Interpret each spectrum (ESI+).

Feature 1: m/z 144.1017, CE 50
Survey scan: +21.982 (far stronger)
144.1020(34) (C7H14NO2+ (precursor))
98.0964(100) (C6H12N+ (CH2O2 lost))
98.0602(34) (C5H8NO+ (C2H6O lost))
70.0649(27) (C4H8N+ (C3H6O2 lost))
56.0492(5) (C3H6N+ (C4H8O2 lost))
Identity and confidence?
The ion is C7H14NO2+. Confidence 1.00. It comes off at 365 s.

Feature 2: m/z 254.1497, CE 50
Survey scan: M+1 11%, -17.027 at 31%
209.1281(100) (C11H17N2O2+ (CH3NO lost))
195.1122(33) (C10H15N2O2+ (C2H5NO lost))
190.8891(23)
165.0552(27) (C9H9O3+ (C3H11N3 lost))
125.0712(73) (C6H9N2O+)
112.0762(36) (C6H10NO+)
98.0602(23) (C5H8NO+)
84.0807(49) (C5H10N+)
70.0651(95) (C4H8N+)
Annotation?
The ion is C12H20N3O3+. Class: Carboxylic acids and derivatives. Confidence 0.92. It comes off at 365 s.

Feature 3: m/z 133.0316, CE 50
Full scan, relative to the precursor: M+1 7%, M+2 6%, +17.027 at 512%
133.0316(30) (C5H9O2S+ (precursor))
87.0997(31)
87.0262(100) (C4H7S+ (CH2O2 lost))
86.0960(9)
85.0283(12) (C4H5O2+ (CH4S lost))
61.0106(96) (C2H5S+ (C3H4O2 lost))
58.9950(8) (C2H3S+ (C3H6O2 lost))
57.0335(15) (C3H5O+ (C2H4OS lost))
53.0387(8) (C4H5+ (CH4O2S lost))
51.9519(7)
44.9793(31) (CHS+ (C4H8O2 lost))
44.0494(6)
Annotation?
The ion is C5H9O2S+. Confidence 1.00. It comes off at 366 s.

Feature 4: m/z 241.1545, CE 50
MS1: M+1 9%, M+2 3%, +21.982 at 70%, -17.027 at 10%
241.1552(21) (C12H21N2O3+ (precursor))
126.9114(12)
102.8679(11)
86.0965(66) (C5H12N+)
85.8890(9)
85.0396(11) (C3H5N2O+)
85.0225(9)
82.0654(17) (C5H8N+)
72.0807(100) (C4H10N+)
70.0652(21) (C4H8N+)
55.0541(15) (C4H7+)
Annotation?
The ion is C12H21N2O3+. Class: Carboxylic acids and derivatives. Confidence 1.00. It comes off at 366 s.

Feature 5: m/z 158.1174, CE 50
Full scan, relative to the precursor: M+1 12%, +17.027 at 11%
158.1179(36) (C8H16NO2+ (precursor))
112.1119(100) (C7H14N+ (CH2O2 lost))
70.0652(13) (C4H8N+ (C4H8O2 lost))
69.0700(13) (C5H9+ (C3H7NO2 lost))
66.9356(8)
56.0494(20) (C3H6N+)
46.0512(7)
44.0496(8) (C2H6N+)
41.0385(9) (C3H5+)
Best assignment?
Likely formula C8H15NO2 ([M+H]+, ion C8H16NO2+). Class: Carboxylic acids and derivatives. Confidence 0.84. It comes off at 366 s.
Candidates for C8H15NO2 [M+H]+, with the chance of each: 2-(ethenylamino)-4-methylpentanoic acid, C=CNC(CC(C)C)C(=O)O 15%; 2-methyl-4-(2-methylpropyl)-1,3-oxazolidin-5-one, CC(C)CC1NC(C)OC1=O 9%; 2-(pentylideneamino)propanoic acid, CCCCC=NC(C)C(=O)O 6%; C=CNC(C(=O)O)C(C)CC (in silico) 5%; something else 65%

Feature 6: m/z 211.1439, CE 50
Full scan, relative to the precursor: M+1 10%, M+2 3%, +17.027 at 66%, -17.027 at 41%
201.8889(5)
183.1125(6) (C9H15N2O2+ (C2H4 lost))
137.1073(7) (C8H13N2+ (C3H6O2 lost))
126.0552(9) (C6H8NO2+ (C5H11N lost))
111.0555(13) (C5H7N2O+)
98.0599(100) (C5H8NO+)
86.0964(7) (C5H12N+)
85.8635(5)
84.0444(7) (C4H6NO+)
72.0807(11) (C4H10N+)
70.9366(5)
70.0650(68) (C4H8N+)
Annotation?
The ion is C11H19N2O2+. Class: Carboxylic acids and derivatives. Confidence 1.00. It comes off at 366 s.

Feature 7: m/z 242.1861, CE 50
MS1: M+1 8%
225.1597(100) (C12H21N2O2+ (NH3 lost))
152.1434(19) (C10H18N+ (C2H6N2O2 lost))
145.9436(14)
141.1024(38) (C7H13N2O+)
113.1073(32) (C6H13N2+)
112.0753(23) (C6H10NO+)
86.0965(52) (C5H12N+)
85.0394(34) (C3H5N2O+)
84.0808(53) (C5H10N+)
84.0451(15) (C4H6NO+)
69.0697(14) (C5H9+)
53.9212(15)
Which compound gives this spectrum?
The ion is C12H24N3O2+. Confidence 0.98. It comes off at 366 s.

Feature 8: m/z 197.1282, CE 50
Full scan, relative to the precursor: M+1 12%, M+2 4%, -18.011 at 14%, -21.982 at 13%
197.1284(13) (C10H17N2O2+ (precursor))
155.0839(10)
98.0599(100) (C5H8NO+ (C5H9NO lost))
84.0443(15) (C4H6NO+)
70.0649(86) (C4H8N+)
56.0497(10) (C3H6N+)
Annotation?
The ion is C10H17N2O2+. Confidence 0.99. It comes off at 366 s.

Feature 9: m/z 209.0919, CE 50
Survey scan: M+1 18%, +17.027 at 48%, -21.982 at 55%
181.0970(32) (C9H13N2O2+ (CO lost))
125.0716(15) (C6H9N2O+ (C4H4O2 lost))
84.0444(45) (C4H6NO+)
70.0650(100) (C4H8N+)
Which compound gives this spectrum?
The ion is C10H13N2O3+. Class: Carboxylic acids and derivatives. Confidence 1.00. It comes off at 366 s.
Candidates, with the chance of each: 1,7-diazatricyclo[7.3.0.03,7]dodecane-2,6,8-trione, O=C1C2CCC(=O)N2C(=O)C2CCCN12 as [M+H]+ 21%; Cyclo(Pro-Glu), O=C(O)CCC1NC(=O)C2CCCN2C1=O as [M+H-H2O]+ 10%; PyroGlu-Pro, O=C1CCC(C(=O)N2CCCC2C(=O)O)N1 as [M+H-H2O]+ 6%; something else 63%

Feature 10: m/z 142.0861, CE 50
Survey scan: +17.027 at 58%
142.0862(62) (C7H12NO2+ (precursor))
114.0918(17) (C6H12NO+ (CO lost))
96.0810(35) (C6H10N+ (CH2O2 lost))
70.0649(100) (C4H8N+ (C3H4O2 lost))
42.9953(11)
What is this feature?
The ion is C7H12NO2+. Confidence 1.00. It comes off at 366 s.
Candidates for C7H11NO2 [M+H]+, with the chance of each: CC1OC(=O)C2CCCN12 14%; something else 86%

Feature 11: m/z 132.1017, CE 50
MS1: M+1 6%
132.1017(4) (C6H14NO2+ (precursor))
114.0549(2)
86.0963(100) (C5H12N+ (CH2O2 lost))
86.0601(6) (C4H8NO+ (C2H6O lost))
84.0444(4) (C4H6NO+ (C2H8O lost))
69.0698(6) (C5H9+ (CH5NO2 lost))
69.0334(3)
68.0494(6) (C4H6N+ (C2H8O2 lost))
58.0650(4)
58.0286(10) (C2H4NO+ (C4H10O lost))
57.0334(27) (C3H5O+ (C3H9NO lost))
56.0494(9) (C3H6N+ (C3H8O2 lost))
46.0286(3)
44.0494(14) (C2H6N+ (C4H8O2 lost))
43.0541(2)
41.0386(4) (C3H5+ (C3H9NO2 lost))
What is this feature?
The ion is C6H14NO2+. Confidence 1.00. It comes off at 367 s.

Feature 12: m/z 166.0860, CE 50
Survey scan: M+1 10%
131.0488(2) (C9H7O+ (H2O + NH3 lost))
120.0807(100) (C8H10N+ (CH2O2 lost))
107.0492(3) (C7H7O+ (C2H5NO lost))
103.0541(14) (C8H7+ (CH5NO2 lost))
93.0699(3) (C7H9+ (C2H3NO2 lost))
79.0541(2) (C6H7+ (C3H5NO2 lost))
Which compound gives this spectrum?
Neutral formula C9H11NO2 ([M+H]+); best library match Phenylalanine, SMILES NC(Cc1ccccc1)C(=O)O. Belongs to Carboxylic acids and derivatives. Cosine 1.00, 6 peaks. It comes off at 367 s.

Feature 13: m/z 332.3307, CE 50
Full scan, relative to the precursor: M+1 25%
332.3313(43) (C23H42N+ (precursor))
240.2686(25) (C16H34N+ (C7H8 lost))
91.0542(100) (C7H7+)
58.0651(38) (C3H8N+)
Which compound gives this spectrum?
Benzyl-dimethyl-tetradecylammonium, CCCCCCCCCCCCCC[N+](C)(C)Cc1ccccc1 or a close isomer (C23H42N, [M]+). Class: Benzene and substituted derivatives. Confidence 0.97. It comes off at 367 s.
Candidates for C23H42N [M]+, with the chance of each: Benzyl-dimethyl-tetradecylammonium, CCCCCCCCCCCCCC[N+](C)(C)Cc1ccccc1 97%; something else 3%

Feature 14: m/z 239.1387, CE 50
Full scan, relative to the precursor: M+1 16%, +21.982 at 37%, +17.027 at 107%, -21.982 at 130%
135.1426(27)
126.0549(38) (C6H8NO2+)
98.0602(100) (C5H8NO+)
70.0651(44) (C4H8N+)
What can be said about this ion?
The ion is C12H19N2O3+. Confidence 0.99. It comes off at 367 s.
Candidates for C12H18N2O3 [M+H]+, with the chance of each: O=C1CCCN1CC(=O)N1CC(O)(C2CC2)C1 14%; something else 86%

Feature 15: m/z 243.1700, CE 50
197.1280(12) (C10H17N2O2+ (C2H6O lost))
175.1570(8)
153.8674(9)
145.1910(9)
126.0549(12) (C6H8NO2+)
98.0961(100) (C6H12N+)
98.0601(64) (C5H8NO+)
86.0964(30) (C5H12N+)
84.0809(29) (C5H10N+)
84.0443(16) (C4H6NO+)
70.0649(43) (C4H8N+)
Annotation?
The ion is C12H23N2O3+. Confidence 0.96. It comes off at 367 s.

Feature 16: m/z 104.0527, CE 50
87.0441(8)
61.0105(64) (C2H5S+ (C2H5N lost))
60.0810(5) (C3H10N+ (CS lost))
58.0652(19) (C3H8N+ (CH2S lost))
57.0332(6)
56.0494(100) (C3H6N+ (CH4S lost))
45.0336(5)
Annotation?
Likely formula C4H9NS ([M+H]+, ion C4H10NS+). Confidence 0.93. It comes off at 367 s.
Candidates for C4H9NS [M+H]+, with the chance of each: CSCCC=N (in silico) 17%; 1-(methylsulfanylmethyl)aziridine, CSCN1CC1 10%; N-(methylsulfanylmethyl)ethenamine, C=CNCSC 5%; something else 68%

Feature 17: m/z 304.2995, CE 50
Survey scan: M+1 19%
304.2993(30) (C21H38N+ (precursor))
212.2371(25) (C14H30N+ (C7H8 lost))
91.0541(100) (C7H7+)
58.0650(41) (C3H8N+)
What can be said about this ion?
The ion is C21H38N+. Class: Benzene and substituted derivatives. Confidence 1.00. It comes off at 368 s.

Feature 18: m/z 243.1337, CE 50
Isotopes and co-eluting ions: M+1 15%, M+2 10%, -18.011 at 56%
180.1214(9)
126.0551(15) (C6H8NO2+)
121.1300(8)
108.0807(11) (C7H10N+)
98.0964(100) (C6H12N+)
98.0599(88) (C5H8NO+)
86.0962(25) (C5H12N+)
84.0806(47) (C5H10N+)
84.0444(20) (C4H6NO+)
70.0651(37) (C4H8N+)
58.0649(8) (C3H8N+)
Which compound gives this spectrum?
The ion is C11H19N2O4+. Confidence 0.99. It comes off at 368 s.

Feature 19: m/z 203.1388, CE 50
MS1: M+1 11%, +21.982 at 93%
129.1388(53) (C7H17N2+ (C2H2O3 lost))
112.1120(100) (C7H14N+ (C2H5NO3 lost))
112.0762(21) (C6H10NO+ (C3H9NO2 lost))
86.0966(47) (C5H12N+)
84.0806(60) (C5H10N+)
58.0650(36) (C3H8N+)
What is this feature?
The ion is C9H19N2O3+. Confidence 1.00. It comes off at 368 s.

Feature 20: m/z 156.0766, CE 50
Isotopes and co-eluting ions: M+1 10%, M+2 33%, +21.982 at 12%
110.0710(100) (C5H8N3+ histidine immonium)
95.0607(10) (C5H7N2+ (CH3NO2 lost))
93.0451(11) (C5H5N2+ (CH5NO2 lost))
83.0605(13) (C4H7N2+ from *Cc1c[nH]cn1)
Annotation?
Best structure, with high confidence: histidine, NC(Cc1c[nH]cn1)C(=O)O (C6H9N3O2, [M+H]+). Class: Carboxylic acids and derivatives. Confidence 0.90. It comes off at 368 s.
Candidates for C6H9N3O2 [M+H]+, with the chance of each: histidine, NC(Cc1c[nH]cn1)C(=O)O 90%; something else 10%

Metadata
Acquired on: Thermo Orbitrap Exploris 240
Run type: blank
This injection: material: Bacterial cells
Study: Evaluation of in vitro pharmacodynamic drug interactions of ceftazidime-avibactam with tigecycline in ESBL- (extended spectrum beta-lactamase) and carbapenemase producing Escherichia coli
